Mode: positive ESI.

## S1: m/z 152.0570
x: 92.900 height: 1
x: 109.051 height: 1 id: C4H5N4+ loss of HNCO
x: 110.035 height: 11 id: C4H4N3O+ loss of CH2N2
x: 128.046 height: 4
x: 135.030 height: 7 id: C5H3N4O+ loss of NH3
x: 136.014 height: 2
x: 152.057 height: 100 id: C5H6N5O+ precursor
Call: Ion formula C5H6N5O+; adduct and structure open. Estimated probability 1.00. Observed at 0.4 min.

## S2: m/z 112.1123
x: 55.055 height: 1 id: C4H7+ loss of C3H7N
x: 69.045 height: 5
x: 70.029 height: 2
x: 70.066 height: 5 id: C4H8N+ loss of C3H6
x: 70.942 height: 1
x: 70.980 height: 1
x: 71.930 height: 1
x: 84.081 height: 19 id: C5H10N+ loss of C2H4
x: 88.991 height: 1
x: 94.040 height: 1
x: 95.024 height: 12
x: 96.008 height: 1
x: 102.022 height: 1
x: 107.001 height: 2
x: 112.112 height: 100 id: C7H14N+ precursor
Call: Ion formula C7H14N+; adduct and structure open. Possibly formed in the source. Estimated probability 0.99. Observed at 0.3 min.

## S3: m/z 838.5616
x: 86.097 height: 54 id: C5H12N+
x: 146.982 height: 24
x: 184.073 height: 100 id: C5H15NO4P+
x: 242.990 height: 4 id: C5H8O9P+
x: 655.492 height: 16
Call: Ion formula C46H81NO10P+; adduct and structure open. Estimated probability 0.97. Observed at 8.3 min.

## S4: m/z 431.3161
x: 57.058 height: 5
x: 57.071 height: 12 id: C4H9+
x: 69.071 height: 6 id: C5H9+
x: 73.065 height: 6 id: C4H9O+
x: 79.055 height: 7 id: C6H7+
x: 81.070 height: 100 id: C6H9+
x: 83.086 height: 6 id: C6H11+
x: 91.054 height: 7 id: C7H7+
x: 93.070 height: 9 id: C7H9+
x: 95.086 height: 30 id: C7H11+
x: 105.070 height: 6 id: C8H9+
x: 107.086 height: 7 id: C8H11+
x: 108.112 height: 5
x: 109.065 height: 7 id: C7H9O+
x: 109.102 height: 13 id: C8H13+
x: 121.065 height: 8 id: C8H9O+
x: 147.082 height: 9 id: C10H11O+
x: 283.301 height: 7 id: C19H39O+
x: 329.875 height: 6
Call: Ion formula C27H43O4+; adduct and structure open. Estimated probability 1.00. Observed at 8.2 min.

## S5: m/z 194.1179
x: 58.066 height: 18 id: C3H8N+
x: 84.081 height: 13 id: C5H10N+
x: 135.044 height: 62 id: C8H7O2+ loss of C3H9N
x: 194.118 height: 100 id: C11H16NO2+ precursor
Call: C11H16NO2+; most likely C11H15NO2 as [M+H]+. No structure assigned. Estimated probability 0.94. Observed at 0.2 min.
Chance of each structure for C11H15NO2 [M+H]+: 1,3-Benzodioxolylbutanamine, CCC(N)Cc1ccc2c(c1)OCO2: 11%; CNC(C)Cc1cccc(C(=O)O)c1 (in silico): 3%; something else: 86%

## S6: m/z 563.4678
x: 153.055 height: 7 id: C8H9O3+
x: 209.117 height: 92 id: C12H17O3+
x: 237.113 height: 100 id: C13H17O4+
x: 293.175 height: 12 id: C17H25O4+
Call: Ion formula C35H63O5+; adduct and structure open. Estimated probability 0.98. Observed at 10.4 min.

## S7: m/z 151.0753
x: 51.934 height: 2
x: 55.019 height: 2 id: C3H3O+ loss of C6H8O
x: 67.055 height: 5 id: C5H7+ loss of C4H4O2
x: 68.963 height: 4
x: 79.055 height: 11 id: C6H7+ loss of C3H4O2
x: 81.070 height: 16 id: C6H9+ loss of C3H2O2
x: 91.055 height: 3 id: C7H7+ loss of C2H4O2
x: 95.049 height: 42 id: C6H7O+ loss of C3H4O
x: 95.086 height: 10 id: C7H11+ loss of C2O2
x: 105.070 height: 47 id: C8H9+ loss of CH2O2
x: 109.065 height: 38 id: C7H9O+ loss of C2H2O
x: 110.069 height: 2
x: 118.968 height: 5
x: 123.081 height: 31 id: C8H11O+ loss of CO
x: 133.065 height: 32 id: C9H9O+ loss of H2O
x: 151.076 height: 100 id: C9H11O2+ precursor
Call: Ion formula C9H11O2+; adduct and structure open. Estimated probability 1.00. Observed at 3.7 min.

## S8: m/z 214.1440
x: 70.065 height: 5 id: C4H8N+
x: 84.960 height: 9
x: 86.097 height: 7 id: C5H12N+
x: 126.128 height: 56 id: C8H16N+ loss of C3H4O3
x: 141.001 height: 7
x: 150.128 height: 18 id: C10H16N+ loss of CH2O2 + H2O
x: 158.928 height: 6
x: 168.139 height: 100 id: C10H18NO+ loss of CH2O2
x: 172.133 height: 45 id: C9H18NO2+ loss of C2H2O
x: 176.938 height: 7
x: 183.912 height: 5
x: 188.044 height: 4
x: 214.144 height: 65 id: C11H20NO3+ precursor
Call: C11H20NO3+; most likely C11H19NO3 as [M+H]+. No structure assigned. Estimated probability 0.95. Observed at 3.9 min.
Chance of each structure for C11H19NO3 [M+H]+: 4-methyl-2-[[(Z)-4-oxopent-2-en-2-yl]amino]pentanoic acid, CC(=O)C=C(C)NC(CC(C)C)C(=O)O: 30%; CCC(C)C(NC(C)=CC(C)=O)C(=O)O (in silico): 3%; something else: 67%

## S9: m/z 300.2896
x: 57.070 height: 5 id: C4H9+
x: 62.061 height: 100 id: C2H8NO+
x: 71.086 height: 4 id: C5H11+
x: 85.101 height: 4 id: C6H13+
x: 235.872 height: 5
x: 235.896 height: 18
x: 283.264 height: 10 id: C18H35O2+ loss of NH3
x: 300.289 height: 10 id: C18H38NO2+ precursor
Call: [M+H]+ of NAE 16:0, C18H37NO2 (rule-based lipid annotation). The spectrum gives chain length, not branching or attachment site. Observed at 7.3 min.

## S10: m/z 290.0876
x: 55.018 height: 5
x: 73.029 height: 4
x: 76.040 height: 37 id: C2H6NO2+
x: 82.066 height: 4 id: C5H8N+
x: 84.045 height: 7 id: C4H6NO+
x: 85.028 height: 6 id: C4H5O2+
x: 95.049 height: 5 id: C6H7O+
x: 96.045 height: 5 id: C5H6NO+
x: 103.039 height: 20 id: C4H7O3+
x: 106.066 height: 5 id: C7H8N+
x: 109.028 height: 5
x: 110.060 height: 7 id: C6H8NO+
x: 121.029 height: 100 id: C7H5O2+
x: 122.060 height: 5 id: C7H8NO+
x: 123.044 height: 6 id: C7H7O2+
x: 125.023 height: 5 id: C6H5O3+
x: 142.049 height: 5 id: C6H8NO3+
x: 150.055 height: 7 id: C8H8NO2+
x: 151.039 height: 38 id: C8H7O3+
x: 152.034 height: 6 id: C7H6NO3+
x: 154.050 height: 7 id: C7H8NO3+
x: 166.050 height: 6 id: C8H8NO3+
x: 167.034 height: 33 id: C8H7O4+
x: 169.050 height: 5
x: 179.034 height: 20 id: C9H7O4+
x: 186.075 height: 6
x: 188.056 height: 4 id: C7H10NO5+
x: 196.061 height: 6 id: C9H10NO4+ loss of C2H6O4
x: 197.045 height: 47 id: C9H9O5+ loss of C2H7NO3
x: 213.266 height: 4
x: 214.072 height: 8 id: C9H12NO5+ loss of C2H4O3
x: 242.248 height: 18
x: 272.077 height: 5
x: 290.088 height: 6 id: C11H16NO8+ precursor
Call: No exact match. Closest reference: N-acetylneuraminate, CC(=O)NC1C(O)CC(O)(C(=O)O)OC1C(O)C(O)CO ([M+H-2H2O]+ 274.0921), shifted by +15.9949 (+O). That gives C11H16NO8+. Most simply an extra oxygen (hydroxylated or oxidized form), position undetermined. The scaffold is a hypothesis. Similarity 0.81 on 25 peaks. Observed at 5.0 min.

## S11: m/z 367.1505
x: 85.028 height: 6 id: C4H5O2+
x: 130.065 height: 17 id: C9H8N+
x: 132.081 height: 6 id: C9H10N+
x: 144.081 height: 46 id: C10H10N+
x: 146.060 height: 10 id: C9H8NO+
x: 156.082 height: 45 id: C11H10N+
x: 160.076 height: 10 id: C10H10NO+
x: 168.081 height: 17 id: C12H10N+
x: 170.060 height: 30 id: C11H8NO+
x: 182.060 height: 18 id: C12H8NO+
x: 183.093 height: 5 id: C12H11N2+
x: 184.077 height: 33 id: C12H10NO+
x: 188.071 height: 48 id: C11H10NO2+
x: 202.087 height: 40 id: C12H12NO2+
x: 205.098 height: 5 id: C11H13N2O2+
x: 212.071 height: 8
x: 215.082 height: 9 id: C12H11N2O2+
x: 224.072 height: 5 id: C14H10NO2+
x: 229.097 height: 65 id: C13H13N2O2+
x: 230.082 height: 100 id: C13H12NO3+
x: 230.104 height: 7
x: 231.086 height: 6
x: 240.100 height: 5
x: 247.108 height: 40 id: C13H15N2O3+
x: 254.082 height: 8 id: C15H12NO3+
x: 258.113 height: 16 id: C15H16NO3+
x: 271.109 height: 7 id: C15H15N2O3+ loss of C2H8O4
x: 276.124 height: 6 id: C15H18NO4+ loss of C2H5NO3
x: 284.092 height: 7 id: C16H14NO4+ loss of CH9NO3
x: 296.094 height: 8
x: 314.102 height: 9 id: C17H16NO5+ loss of 2 H2O + NH3
x: 332.113 height: 19 id: C17H18NO6+ loss of H2O + NH3
x: 349.140 height: 6 id: C17H21N2O6+ loss of H2O
x: 350.124 height: 5 id: C17H20NO7+ loss of NH3
x: 351.132 height: 5
x: 367.153 height: 31 id: C17H23N2O7+ precursor
Call: Ion C17H23N2O7+; neutral C17H22N2O7, RDBE 8; structure open. Observed at 0.5 min.

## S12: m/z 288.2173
x: 85.029 height: 100 id: C4H5O2+
x: 219.130 height: 5
x: 229.144 height: 12 id: C12H21O4+ loss of C3H9N
x: 270.974 height: 6
x: 288.217 height: 44 id: C15H30NO4+ precursor
Call: Ion formula C15H30NO4+; adduct and structure open. Estimated probability 1.00. Observed at 3.9 min.

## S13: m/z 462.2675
x: 77.885 height: 4
x: 79.081 height: 5
x: 81.070 height: 8
x: 93.070 height: 6
x: 105.070 height: 7 id: C8H9+
x: 107.086 height: 7 id: C8H11+
x: 119.085 height: 5 id: C9H11+
x: 121.101 height: 9 id: C9H13+
x: 126.022 height: 100 id: C2H8NO3S+
x: 131.085 height: 5 id: C10H11+
x: 133.101 height: 5 id: C10H13+
x: 135.117 height: 7 id: C10H15+
x: 145.101 height: 8 id: C11H13+
x: 147.117 height: 6 id: C11H15+
x: 159.030 height: 4
x: 159.117 height: 29 id: C12H15+
x: 161.132 height: 29 id: C12H17+
x: 175.147 height: 6
x: 177.127 height: 7 id: C12H17O+
x: 183.118 height: 6 id: C14H15+
x: 197.132 height: 6 id: C15H17+
x: 199.149 height: 25 id: C15H19+
x: 208.064 height: 24 id: C7H14NO4S+
x: 209.131 height: 9
x: 211.149 height: 6 id: C16H19+
x: 213.164 height: 10 id: C16H21+
x: 227.143 height: 6 id: C16H19O+
x: 241.161 height: 5
x: 319.241 height: 35 id: C24H31+
x: 320.246 height: 6
x: 334.137 height: 5
x: 337.253 height: 36 id: C24H33O+
x: 338.758 height: 5
x: 462.269 height: 60 id: C26H40NO4S+ precursor
Call: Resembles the [M+H-H2O]+ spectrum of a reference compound (CC(CCC(=O)NCCS(=O)(=O)O)C1CCC2C3CCC4CCCCC4(C)C3CC(O)C12C, m/z 466.2986); the precursor differs by -H4. That gives C26H40NO4S+. The link is tentative. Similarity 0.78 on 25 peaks. Observed at 3.8 min.

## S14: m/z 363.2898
x: 61.995 height: 3
x: 69.070 height: 4 id: C5H9+
x: 81.070 height: 6 id: C6H9+
x: 109.065 height: 3 id: C7H9O+
x: 119.086 height: 5 id: C9H11+
x: 123.080 height: 28 id: C8H11O+
x: 147.118 height: 5 id: C11H15+
x: 149.133 height: 4 id: C11H17+
x: 179.143 height: 42 id: C12H19O+
x: 203.085 height: 4
x: 237.055 height: 3
x: 296.034 height: 3
x: 307.227 height: 13 id: C19H31O3+ loss of C4H8
x: 331.263 height: 8 id: C22H35O2+ loss of CH4O
x: 363.290 height: 100 id: C23H39O3+ precursor
Call: Ion formula C23H39O3+; adduct and structure open. Likely class: Fatty Acyls. Estimated probability 1.00. Observed at 8.0 min.

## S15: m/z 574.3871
x: 86.097 height: 24 id: C5H12N+
x: 104.107 height: 81 id: C5H14NO+
x: 125.000 height: 6 id: C2H6O4P+
x: 184.074 height: 100 id: C5H15NO4P+
x: 380.219 height: 4
x: 459.904 height: 5
Call: Lipid: LPC 22:3 (C30H56NO7P, [M+H]+). The chain is known only by its carbons and double bonds. Observed at 6.8 min.

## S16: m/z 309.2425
x: 55.055 height: 9 id: C4H7+
x: 67.055 height: 17 id: C5H7+
x: 69.070 height: 14 id: C5H9+
x: 71.086 height: 7 id: C5H11+
x: 79.054 height: 12 id: C6H7+
x: 81.070 height: 25 id: C6H9+
x: 83.086 height: 13 id: C6H11+
x: 91.055 height: 9 id: C7H7+
x: 93.070 height: 23 id: C7H9+
x: 95.049 height: 16 id: C6H7O+
x: 95.086 height: 19 id: C7H11+
x: 97.065 height: 6 id: C6H9O+
x: 97.102 height: 7 id: C7H13+
x: 99.081 height: 6 id: C6H11O+
x: 105.070 height: 9 id: C8H9+
x: 107.086 height: 15 id: C8H11+
x: 109.101 height: 12 id: C8H13+
x: 119.086 height: 11 id: C9H11+
x: 121.101 height: 14 id: C9H13+
x: 123.117 height: 7 id: C9H15+
x: 133.101 height: 13 id: C10H13+
x: 135.117 height: 13 id: C10H15+
x: 139.113 height: 7 id: C9H15O+
x: 147.117 height: 14 id: C11H15+
x: 149.134 height: 6
x: 151.113 height: 8 id: C10H15O+
x: 161.133 height: 7 id: C12H17+
x: 165.129 height: 9
x: 175.149 height: 7 id: C13H19+
x: 179.144 height: 7 id: C12H19O+
x: 221.155 height: 8 id: C14H21O2+ loss of C5H12O
x: 249.222 height: 7 id: C17H29O+ loss of C2H4O2
x: 259.205 height: 10
x: 277.216 height: 100 id: C18H29O2+ loss of CH4O
x: 278.221 height: 9
x: 309.243 height: 30 id: C19H33O3+ precursor
Call: Ion formula C19H33O3+; adduct and structure open. Likely class: Fatty Acyls. Estimated probability 1.00. Observed at 7.4 min.

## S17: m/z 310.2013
x: 85.029 height: 100 id: C4H5O2+
x: 93.070 height: 6 id: C7H9+
x: 121.101 height: 10 id: C9H13+
x: 156.077 height: 7
x: 251.128 height: 6 id: C14H19O4+ loss of C3H9N
x: 310.201 height: 32 id: C17H28NO4+ precursor
Call: Lipid: CAR 10:3 (C17H27NO4, [M+H]+). Observed at 3.9 min.

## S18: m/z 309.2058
x: 55.018 height: 6 id: C3H3O+
x: 57.070 height: 5 id: C4H9+
x: 67.055 height: 15 id: C5H7+
x: 71.086 height: 7 id: C5H11+
x: 71.901 height: 4
x: 79.055 height: 19 id: C6H7+
x: 81.070 height: 5 id: C6H9+
x: 91.055 height: 5 id: C7H7+
x: 93.070 height: 26 id: C7H9+
x: 95.086 height: 19 id: C7H11+
x: 99.081 height: 14 id: C6H11O+
x: 103.992 height: 5
x: 105.070 height: 9 id: C8H9+
x: 107.049 height: 33 id: C7H7O+
x: 121.065 height: 100 id: C8H9O+
x: 149.059 height: 45 id: C9H9O2+
x: 217.160 height: 4
x: 259.169 height: 6 id: C17H23O2+ loss of CH6O2
x: 268.148 height: 5
x: 277.218 height: 7
x: 291.195 height: 7 id: C18H27O3+ loss of H2O
x: 309.206 height: 15 id: C18H29O4+ precursor
Call: Tentative composition C18H29O4+. Another ion of the same compound would help confirm this. Estimated probability 0.69. Observed at 6.3 min.

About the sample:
Species: Mus musculus
Acquired on: Q Exactive
This injection: method: C18 reverse phase, positive ESI, Q Exactive; sex: female; extract: methanol-water (1:1); material: uterus
Project: ABX 3D Mouse Plates 17-21
Tags: Antibiotics, mouse models
Accession: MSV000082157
